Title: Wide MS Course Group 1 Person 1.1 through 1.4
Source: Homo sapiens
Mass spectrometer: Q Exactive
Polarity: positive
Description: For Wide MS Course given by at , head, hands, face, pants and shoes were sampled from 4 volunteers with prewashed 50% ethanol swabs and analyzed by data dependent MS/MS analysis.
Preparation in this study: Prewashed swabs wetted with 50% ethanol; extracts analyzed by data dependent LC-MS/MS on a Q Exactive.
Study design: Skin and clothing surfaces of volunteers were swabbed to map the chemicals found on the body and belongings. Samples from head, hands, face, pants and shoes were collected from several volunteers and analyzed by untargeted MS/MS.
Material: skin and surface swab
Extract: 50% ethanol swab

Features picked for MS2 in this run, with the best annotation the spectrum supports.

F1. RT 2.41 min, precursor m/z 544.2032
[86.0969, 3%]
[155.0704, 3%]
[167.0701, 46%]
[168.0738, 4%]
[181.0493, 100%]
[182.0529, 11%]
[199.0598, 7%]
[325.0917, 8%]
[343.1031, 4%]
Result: Main product ions: 325.0917 C15H17O8+, 199.0598 C9H11O5+, 181.0493 C9H9O4+, 167.0701 C9H11O3+. Ion C24H34NO13+, likely [M+NH4]+ of C24H30O13; structure open. Likely class: Tannins.
Candidates for C24H30O13 [M+NH4]+, with the chance of each: 0.18 COc1cc(C(=O)OCC2OC(Oc3c(OC)cc(CO)cc3OC)C(O)C(O)C2O)cc(OC)c1O (in silico); 0.03 COc1cc(COC2OC(COC(=O)c3cc(OC)c(O)c(OC)c3)C(O)C(O)C2O)cc(OC)c1O (in silico); 0.79 none of these

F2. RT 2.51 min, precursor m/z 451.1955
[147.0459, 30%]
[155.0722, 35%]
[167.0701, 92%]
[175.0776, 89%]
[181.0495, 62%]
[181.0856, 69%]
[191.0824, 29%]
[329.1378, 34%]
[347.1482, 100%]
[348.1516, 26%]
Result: Main product ions: 347.1482 C19H23O6+, 181.0856 C10H13O3+, 167.0701 C9H11O3+. Ion C23H31O9+, likely [M+H]+ of C23H30O9; structure open.

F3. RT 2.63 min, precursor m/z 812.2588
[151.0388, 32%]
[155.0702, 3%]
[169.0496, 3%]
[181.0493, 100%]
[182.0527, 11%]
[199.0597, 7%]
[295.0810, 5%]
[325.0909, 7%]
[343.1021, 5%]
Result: Fragment formulas: 181.0493 C9H9O4+, 151.0388 C8H7O3+. Ion C36H46NO20+, likely [M+NH4]+ of C36H42O20; structure open. Likely class: Tannins.
Candidates for C36H42O20 [M+NH4]+, with the chance of each: 0.16 COc1cc(OC2OC(COC(=O)c3ccc(OC4OC(COC(=O)c5cc(OC)c(O)c(OC)c5)C(O)C(O)C4O)c(OC)c3)C(O)C(O)C2O)ccc1O; 0.06 COc1cc(O)ccc1OC1OC(COC(=O)c2ccc(OC3OC(COC(=O)c4cc(OC)c(O)c(OC)c4)C(O)C(O)C3O)c(OC)c2)C(O)C(O)C1O; 0.05 COc1cc(C(=O)OCC2OC(Oc3ccc(OC4OC(COC(=O)c5cc(OC)c(O)c(OC)c5)C(O)C(O)C4O)cc3OC)C(O)C(O)C2O)ccc1O; 0.73 none of these

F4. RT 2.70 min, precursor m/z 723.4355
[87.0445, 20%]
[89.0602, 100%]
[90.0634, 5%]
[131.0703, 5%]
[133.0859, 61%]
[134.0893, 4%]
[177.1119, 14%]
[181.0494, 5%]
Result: Fragment formulas: 133.0859 C6H13O3+, 89.0602 C4H9O2+. [M+H]+ of C32H66O17: HO-PEG16-OH, OCCOCCOCCOCCOCCOCCOCCOCCOCCOCCOCCOCCOCCOCCOCCOCCO. Likely class: Organooxygen compounds.
Candidates for C32H66O17 [M+H]+, with the chance of each: 0.95 HO-PEG16-OH, OCCOCCOCCOCCOCCOCCOCCOCCOCCOCCOCCOCCOCCOCCOCCOCCO; 0.05 none of these

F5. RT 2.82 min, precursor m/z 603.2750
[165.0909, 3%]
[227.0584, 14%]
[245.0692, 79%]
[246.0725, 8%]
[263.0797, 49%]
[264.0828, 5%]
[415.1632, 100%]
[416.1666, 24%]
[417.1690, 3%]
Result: Unknown.

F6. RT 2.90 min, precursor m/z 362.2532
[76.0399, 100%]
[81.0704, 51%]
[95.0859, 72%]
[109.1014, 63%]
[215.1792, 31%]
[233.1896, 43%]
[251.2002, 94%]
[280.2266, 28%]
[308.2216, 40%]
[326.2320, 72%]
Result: Assigned ions: 326.2320 C18H32NO4+, 251.2002 C16H27O2+, 95.0859 C7H11+, 76.0399 C2H6NO2+. Ion C18H36NO6+, likely [M+H]+ of C18H35NO6; structure open. Likely class: Carboxylic acids and derivatives.
Candidates for C18H35NO6 [M+H]+, with the chance of each: 0.16 O=C(O)CNC(=O)CCCCCCCC(O)C(O)CCCCCCO (in silico); 0.84 none of these

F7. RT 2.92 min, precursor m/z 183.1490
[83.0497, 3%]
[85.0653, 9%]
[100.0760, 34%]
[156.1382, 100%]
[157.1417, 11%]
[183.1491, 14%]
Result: Assigned ions: 156.1382 C9H18NO+, 100.0760 C5H10NO+, 85.0653 C5H9O+. Ion C10H19N2O+, likely [M+H]+ of C10H18N2O; structure open.

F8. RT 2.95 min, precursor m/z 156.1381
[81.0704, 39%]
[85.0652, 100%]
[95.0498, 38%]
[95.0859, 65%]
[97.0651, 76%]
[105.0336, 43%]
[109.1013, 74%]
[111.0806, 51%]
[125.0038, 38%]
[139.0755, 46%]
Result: Peaks explained: 109.1013 C8H13+, 97.0651 C6H9O+, 85.0652 C5H9O+. Ion formula C9H18NO+; adduct and structure open.

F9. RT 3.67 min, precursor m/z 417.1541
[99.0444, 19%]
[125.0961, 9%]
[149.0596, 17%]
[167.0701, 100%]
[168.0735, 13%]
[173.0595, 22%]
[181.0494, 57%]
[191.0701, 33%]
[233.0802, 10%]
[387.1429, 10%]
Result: Peaks explained: 181.0494 C9H9O4+, 167.0701 C9H11O3+. Ion formula C22H25O8+; adduct and structure open.

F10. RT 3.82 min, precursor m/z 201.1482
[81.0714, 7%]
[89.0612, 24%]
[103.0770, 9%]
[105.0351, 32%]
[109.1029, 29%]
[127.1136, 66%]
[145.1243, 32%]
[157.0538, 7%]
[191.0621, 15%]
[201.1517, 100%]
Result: Unknown.

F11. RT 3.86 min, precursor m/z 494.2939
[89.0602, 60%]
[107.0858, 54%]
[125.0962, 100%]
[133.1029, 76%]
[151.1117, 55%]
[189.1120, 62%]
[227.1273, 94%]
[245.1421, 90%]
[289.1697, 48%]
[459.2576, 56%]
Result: Peaks explained: 459.2576 C23H39O9+, 227.1273 C12H19O4+, 189.1120 C9H17O4+, 151.1117 C10H15O+, 125.0962 C8H13O+, 89.0602 C4H9O2+. Ion formula C23H44NO10+; adduct and structure open.

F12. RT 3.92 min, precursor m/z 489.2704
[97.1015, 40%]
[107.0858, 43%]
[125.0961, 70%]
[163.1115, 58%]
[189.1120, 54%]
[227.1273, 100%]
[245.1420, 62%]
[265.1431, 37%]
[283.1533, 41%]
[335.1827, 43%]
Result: Fragments: 227.1273 C12H19O4+, 189.1120 C9H17O4+, 163.1115 C11H15O+, 125.0961 C8H13O+. Ion formula C24H41O10+; adduct and structure open.

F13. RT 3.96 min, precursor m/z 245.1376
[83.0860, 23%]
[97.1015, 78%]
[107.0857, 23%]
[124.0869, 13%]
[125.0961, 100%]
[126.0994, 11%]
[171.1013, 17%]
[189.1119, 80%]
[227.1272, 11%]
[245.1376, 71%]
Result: Main product ions: 189.1119 C9H17O4+, 171.1013 C9H15O3+, 125.0961 C8H13O+, 107.0857 C8H11+, 97.1015 C7H13+, 83.0860 C6H11+. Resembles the [M+H]+ spectrum of Diethyl 2-methyl-3-oxosuccinate (CCOC(=O)C(=O)C(C)C(=O)OCC, m/z 203.0914); the precursor differs by +C3H6. Ion C12H21O5+, neutral C12H20O5. The formula is firmer than the structure.

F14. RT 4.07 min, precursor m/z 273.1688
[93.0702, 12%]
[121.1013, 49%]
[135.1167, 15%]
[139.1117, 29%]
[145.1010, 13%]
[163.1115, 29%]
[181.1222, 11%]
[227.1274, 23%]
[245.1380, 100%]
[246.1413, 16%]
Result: Peaks explained: 245.1380 C12H21O5+, 163.1115 C11H15O+, 139.1117 C9H15O+, 121.1013 C9H13+. Ion C14H25O5+, likely [M+H]+ of C14H24O5; structure open.

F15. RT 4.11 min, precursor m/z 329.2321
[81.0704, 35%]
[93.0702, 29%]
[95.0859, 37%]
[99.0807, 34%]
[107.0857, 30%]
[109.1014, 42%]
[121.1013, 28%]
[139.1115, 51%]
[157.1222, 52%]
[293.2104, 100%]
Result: Main product ions: 293.2104 C18H29O3+, 157.1222 C9H17O2+, 139.1115 C9H15O+. Ion formula C18H33O5+; adduct and structure open.

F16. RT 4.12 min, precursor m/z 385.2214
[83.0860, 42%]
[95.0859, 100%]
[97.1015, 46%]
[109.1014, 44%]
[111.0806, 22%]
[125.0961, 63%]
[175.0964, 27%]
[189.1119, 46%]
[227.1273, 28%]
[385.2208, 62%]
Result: Ion formula C20H33O7+; adduct and structure open. Another ion of the same compound would help confirm this.

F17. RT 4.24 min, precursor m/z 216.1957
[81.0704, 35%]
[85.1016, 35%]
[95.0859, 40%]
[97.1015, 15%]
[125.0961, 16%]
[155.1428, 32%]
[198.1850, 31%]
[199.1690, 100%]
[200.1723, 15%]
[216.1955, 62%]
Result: Fragments: 199.1690 C12H23O2+, 95.0859 C7H11+. Ion C12H26NO2+, likely [M+H]+ of C12H25NO2; structure open. Likely class: Organonitrogen compounds.
Candidates for C12H25NO2 [M+H]+, with the chance of each: 0.46 NAE 10:0, CCCCCCCCCC(=O)NCCO; 0.06 2-aminoethyl decanoate, CCCCCCCCCC(=O)OCCN; 0.48 none of these

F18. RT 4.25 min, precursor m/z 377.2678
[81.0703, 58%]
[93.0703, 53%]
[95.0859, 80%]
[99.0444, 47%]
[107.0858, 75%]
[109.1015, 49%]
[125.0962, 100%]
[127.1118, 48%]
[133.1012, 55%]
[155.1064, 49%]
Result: Fragments: 125.0962 C8H13O+, 107.0858 C8H11+, 95.0859 C7H11+. Ion formula probably C23H37O4+.

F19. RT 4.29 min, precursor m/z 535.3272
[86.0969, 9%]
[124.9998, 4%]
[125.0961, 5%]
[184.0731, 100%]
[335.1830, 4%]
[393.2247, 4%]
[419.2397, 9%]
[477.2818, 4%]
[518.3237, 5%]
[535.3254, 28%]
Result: Unknown.

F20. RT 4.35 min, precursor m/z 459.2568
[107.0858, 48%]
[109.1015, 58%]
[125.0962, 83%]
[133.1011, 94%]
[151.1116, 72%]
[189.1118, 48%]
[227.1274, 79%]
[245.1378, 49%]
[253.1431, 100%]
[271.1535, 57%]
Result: Fragments: 253.1431 C14H21O4+, 133.1011 C10H13+. Ion formula C23H39O9+; adduct and structure open.

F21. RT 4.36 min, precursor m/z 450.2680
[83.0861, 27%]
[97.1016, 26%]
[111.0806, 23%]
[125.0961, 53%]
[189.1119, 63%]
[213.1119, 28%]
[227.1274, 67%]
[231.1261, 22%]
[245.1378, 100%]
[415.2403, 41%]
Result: Fragments: 245.1378 C12H21O5+, 227.1274 C12H19O4+, 189.1119 C9H17O4+, 125.0961 C8H13O+. Ion formula C21H40NO9+; adduct and structure open. Likely class: Glycerolipids.

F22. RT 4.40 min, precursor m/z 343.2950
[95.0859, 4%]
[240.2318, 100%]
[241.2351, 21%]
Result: Ion formula C19H39N2O3+; adduct and structure open. Likely class: Carboxylic acids and derivatives.

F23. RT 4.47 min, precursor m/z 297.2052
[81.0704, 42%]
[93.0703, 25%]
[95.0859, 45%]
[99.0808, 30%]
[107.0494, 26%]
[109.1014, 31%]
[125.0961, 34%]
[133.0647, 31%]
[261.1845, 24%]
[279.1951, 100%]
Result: Ion formula C17H29O4+; adduct and structure open.

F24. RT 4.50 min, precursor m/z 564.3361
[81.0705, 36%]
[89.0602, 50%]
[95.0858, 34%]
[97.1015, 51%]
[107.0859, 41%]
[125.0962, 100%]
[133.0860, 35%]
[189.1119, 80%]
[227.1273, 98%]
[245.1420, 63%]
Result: Fragments: 227.1273 C12H19O4+, 189.1119 C9H17O4+, 125.0962 C8H13O+. Ion formula C27H50NO11+; adduct and structure open.

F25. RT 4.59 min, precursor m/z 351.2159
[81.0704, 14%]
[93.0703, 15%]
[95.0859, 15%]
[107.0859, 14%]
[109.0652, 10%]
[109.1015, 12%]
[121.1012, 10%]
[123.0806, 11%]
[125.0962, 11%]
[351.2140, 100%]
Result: Not annotated.

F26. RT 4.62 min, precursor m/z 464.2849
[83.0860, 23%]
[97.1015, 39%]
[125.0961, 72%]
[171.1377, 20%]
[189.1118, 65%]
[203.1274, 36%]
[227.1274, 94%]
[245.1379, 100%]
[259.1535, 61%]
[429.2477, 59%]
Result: Main product ions: 245.1379 C12H21O5+, 227.1274 C12H19O4+, 125.0961 C8H13O+. Ion C22H42NO9+, likely [M+NH4]+ of C22H38O9; structure open.
Candidates for C22H38O9 [M+NH4]+, with the chance of each: 0.05 COC(=O)CCCCCCCC(=O)OCC(O)COC(=O)CCCCCCCC(=O)O (in silico); 0.04 COC(=O)CCCCCCCC(=O)OC(CO)COC(=O)CCCCCCCC(=O)O (in silico); 0.04 COC(=O)CCCCCCCC(=O)OCC(CO)OC(=O)CCCCCCCC(=O)O (in silico); 0.87 none of these

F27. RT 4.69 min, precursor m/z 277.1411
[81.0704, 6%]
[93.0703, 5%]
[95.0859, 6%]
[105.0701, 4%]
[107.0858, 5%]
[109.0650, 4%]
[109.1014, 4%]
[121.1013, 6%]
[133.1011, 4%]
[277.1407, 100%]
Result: Ion C14H22NaO4+, likely [M+Na]+ of C14H22O4; structure open. Another ion of the same compound would help confirm this.

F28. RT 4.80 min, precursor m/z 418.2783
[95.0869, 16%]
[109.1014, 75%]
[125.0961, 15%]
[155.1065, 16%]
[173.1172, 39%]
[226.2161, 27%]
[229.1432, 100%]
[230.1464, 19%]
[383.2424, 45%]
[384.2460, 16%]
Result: Main product ions: 383.2424 C21H35O6+, 229.1432 C12H21O4+, 226.2161 C14H28NO+, 173.1172 C9H17O3+, 155.1065 C9H15O2+, 109.1014 C8H13+. Ion formula C21H40NO7+; adduct and structure open.

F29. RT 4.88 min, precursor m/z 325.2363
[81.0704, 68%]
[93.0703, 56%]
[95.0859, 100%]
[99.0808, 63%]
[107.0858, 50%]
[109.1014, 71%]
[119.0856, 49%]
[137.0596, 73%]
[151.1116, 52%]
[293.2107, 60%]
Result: Fragments: 293.2107 C18H29O3+, 137.0596 C8H9O2+, 109.1014 C8H13+, 99.0808 C6H11O+, 95.0859 C7H11+, 81.0704 C6H9+. Ion formula probably C19H33O4+.

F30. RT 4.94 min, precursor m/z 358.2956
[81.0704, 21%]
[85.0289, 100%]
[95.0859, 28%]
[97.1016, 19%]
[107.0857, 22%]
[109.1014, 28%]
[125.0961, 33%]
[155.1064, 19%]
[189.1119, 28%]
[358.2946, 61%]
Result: Peaks explained: 189.1119 C9H17O4+, 125.0961 C8H13O+, 85.0289 C4H5O2+. Ion formula C20H40NO4+; adduct and structure open. Likely class: Fatty Acyls.

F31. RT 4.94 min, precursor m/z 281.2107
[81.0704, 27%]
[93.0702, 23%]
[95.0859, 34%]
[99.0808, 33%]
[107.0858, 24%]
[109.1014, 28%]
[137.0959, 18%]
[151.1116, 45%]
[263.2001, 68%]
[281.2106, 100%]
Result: Fragments: 263.2001 C17H27O2+, 151.1116 C10H15O+. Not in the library, but it fragments like 8-[3-oxo-2-[(E)-pent-2-enyl]cyclopenten-1-yl]octanoic acid (CCC=CCC1=C(CCCCCCCC(=O)O)CCC1=O) offset by -12.0000 = -C. Ion C17H29O3+, neutral C17H28O3. Treat the relationship as a lead only.

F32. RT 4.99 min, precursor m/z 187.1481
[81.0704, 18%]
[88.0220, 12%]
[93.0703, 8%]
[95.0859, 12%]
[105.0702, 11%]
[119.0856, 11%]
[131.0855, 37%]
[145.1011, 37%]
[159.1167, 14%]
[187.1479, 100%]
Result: Peaks explained: 145.1011 C11H13+, 131.0855 C10H11+. Ion formula C14H19+; adduct and structure open.

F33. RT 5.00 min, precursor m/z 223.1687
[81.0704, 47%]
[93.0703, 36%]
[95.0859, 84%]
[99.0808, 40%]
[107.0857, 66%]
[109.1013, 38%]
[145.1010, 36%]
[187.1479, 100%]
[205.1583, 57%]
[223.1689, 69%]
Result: Ion C14H23O2+, likely [M+H]+ of C14H22O2; structure open.

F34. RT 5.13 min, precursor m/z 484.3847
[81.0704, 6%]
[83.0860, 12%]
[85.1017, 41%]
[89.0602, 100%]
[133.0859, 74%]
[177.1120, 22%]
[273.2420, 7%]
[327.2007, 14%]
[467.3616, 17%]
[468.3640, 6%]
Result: Fragment formulas: 177.1120 C8H17O4+, 133.0859 C6H13O3+, 89.0602 C4H9O2+, 85.1017 C6H13+. Ion C24H54NO8+, likely [M+NH4]+ of C24H50O8; structure open. Likely class: Organooxygen compounds.
Candidates for C24H50O8 [M+NH4]+, with the chance of each: 0.50 CCCCCCCCCCOCCOCCOCCOCCOCCOCCOCCO; 0.50 none of these

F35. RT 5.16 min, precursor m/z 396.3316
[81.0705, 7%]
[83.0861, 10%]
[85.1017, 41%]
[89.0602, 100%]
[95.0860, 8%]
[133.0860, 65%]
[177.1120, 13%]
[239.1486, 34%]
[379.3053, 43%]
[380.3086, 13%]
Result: Fragment formulas: 379.3053 C20H43O6+, 133.0860 C6H13O3+, 89.0602 C4H9O2+, 85.1017 C6H13+. Ion C20H46NO6+, likely [M+NH4]+ of C20H42O6; structure open. Likely class: Organooxygen compounds.
Candidates for C20H42O6 [M+NH4]+, with the chance of each: 0.52 2-[2-[2-[2-(2-decoxyethoxy)ethoxy]ethoxy]ethoxy]ethanol, CCCCCCCCCCOCCOCCOCCOCCOCCO; 0.06 CCCCC(C)CCCCOCCOCCOCCOCCOCCO; 0.05 CCCCCCC(C)CCOCCOCCOCCOCCOCCO; 0.04 CC(C)CCCCCCCOCCOCCOCCOCCOCCO; 0.04 CCCCCC(C)CCCOCCOCCOCCOCCOCCO; 0.29 none of these

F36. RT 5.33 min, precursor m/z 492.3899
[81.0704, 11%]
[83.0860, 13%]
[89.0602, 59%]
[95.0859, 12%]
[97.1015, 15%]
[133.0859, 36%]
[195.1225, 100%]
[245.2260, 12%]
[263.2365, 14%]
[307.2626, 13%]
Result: Assigned ions: 263.2365 C18H31O+, 245.2260 C18H29+, 195.1225 C8H19O5+, 97.1015 C7H13+, 95.0859 C7H11+, 83.0860 C6H11+. Ion C26H54NO7+, likely [M+NH4]+ of C26H50O7; structure open. Likely class: Fatty Acyls.

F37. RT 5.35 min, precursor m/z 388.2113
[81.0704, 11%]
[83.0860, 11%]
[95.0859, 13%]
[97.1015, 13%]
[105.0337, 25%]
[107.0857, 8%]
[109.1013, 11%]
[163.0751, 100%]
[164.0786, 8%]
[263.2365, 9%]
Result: Fragments: 163.0751 C10H11O2+, 105.0337 C7H5O+. Ion formula C22H30NO5+; adduct and structure open.

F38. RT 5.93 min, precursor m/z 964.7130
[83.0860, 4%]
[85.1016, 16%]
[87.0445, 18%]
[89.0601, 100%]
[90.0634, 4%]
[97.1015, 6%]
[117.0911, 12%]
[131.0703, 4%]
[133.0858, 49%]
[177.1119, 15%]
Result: Ion C48H102NO17+, likely [M+NH4]+ of C48H98O17; structure open.
Candidates for C48H98O17 [M+NH4]+, with the chance of each: 0.30 CCCCCCCCCCCCCCCCOCCOCCOCCOCCOCCOCCOCCOCCOCCOCCOCCOCCOCCOCCOCCOCCO; 0.70 none of these
